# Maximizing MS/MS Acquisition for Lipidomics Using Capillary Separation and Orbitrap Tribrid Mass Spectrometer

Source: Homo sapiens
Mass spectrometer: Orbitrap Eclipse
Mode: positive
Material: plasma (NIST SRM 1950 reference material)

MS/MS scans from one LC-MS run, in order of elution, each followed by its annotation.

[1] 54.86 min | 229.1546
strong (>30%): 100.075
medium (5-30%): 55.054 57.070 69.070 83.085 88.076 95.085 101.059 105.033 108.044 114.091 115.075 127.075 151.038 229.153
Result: Tentative composition C11H21N2O3+. (p = 0.81).
Peaks: m/z 55.054 C4H7+; m/z 57.070 C4H9+; m/z 69.070 C5H9+; m/z 83.085 C6H11+; m/z 88.076 C4H10NO+; m/z 95.085 C7H11+; m/z 100.075 C5H10NO+; m/z 101.059 C5H9O2+; m/z 105.033 C7H5O+; m/z 108.044 C6H6NO+; m/z 114.091 C6H12NO+; m/z 115.075 C6H11O2+; m/z 127.075 C7H11O2+; m/z 229.153 C11H21N2O3+ (precursor)

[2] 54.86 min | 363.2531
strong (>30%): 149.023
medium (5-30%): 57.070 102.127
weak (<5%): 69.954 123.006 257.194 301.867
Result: C22H35O4+; most likely C22H34O4 as [M+H]+. No structure assigned. Class: Benzene and substituted derivatives. (p = 0.95).
Peaks: m/z 57.070 C4H9+; m/z 149.023 C8H5O3+
Ranked candidates for C22H34O4 [M+H]+: Diheptyl phthalate, CCCCCCCOC(=O)c1ccccc1C(=O)OCCCCCCC, p=30%; Diisoheptyl phthalate, CC(C)CCCCOC(=O)c1ccccc1C(=O)OCCCCC(C)C, p=15%; Hexyl octyl phthalate, CCCCCCCCOC(=O)c1ccccc1C(=O)OCCCCCC, p=4%; 2-(12-methyltridecoxycarbonyl)benzoic acid, CC(C)CCCCCCCCCCCOC(=O)c1ccccc1C(=O)O, p=3%; 2-tetradecoxycarbonylbenzoic acid, CCCCCCCCCCCCCCOC(=O)c1ccccc1C(=O)O, p=3%; something else, p=45%

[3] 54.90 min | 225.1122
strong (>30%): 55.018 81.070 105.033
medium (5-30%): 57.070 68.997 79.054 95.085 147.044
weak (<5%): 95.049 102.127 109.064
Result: The ion is C12H17O4+. (p = 0.99).
Peaks: m/z 55.018 C3H3O+; m/z 57.070 C4H9+; m/z 68.997 C3HO2+; m/z 79.054 C6H7+; m/z 81.070 C6H9+; m/z 95.085 C7H11+; m/z 105.033 C7H5O+; m/z 147.044 C9H7O2+ (C3H10O2 lost)

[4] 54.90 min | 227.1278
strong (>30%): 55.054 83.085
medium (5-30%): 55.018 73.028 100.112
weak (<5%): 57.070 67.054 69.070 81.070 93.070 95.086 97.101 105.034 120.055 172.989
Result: The ion is C12H19O4+. (p = 1.00).
Peaks: m/z 55.018 C3H3O+; m/z 55.054 C4H7+; m/z 57.070 C4H9+; m/z 69.070 C5H9+; m/z 73.028 C3H5O2+; m/z 83.085 C6H11+

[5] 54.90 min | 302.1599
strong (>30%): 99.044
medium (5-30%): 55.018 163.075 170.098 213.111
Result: C14H24NO6+; most likely C14H20O6 as [M+NH4]+. No structure assigned. (p = 0.96).
Peaks: m/z 55.018 C3H3O+; m/z 99.044 C5H7O2+; m/z 163.075 C10H11O2+; m/z 213.111 C11H17O4+ (C3H7NO2 lost)
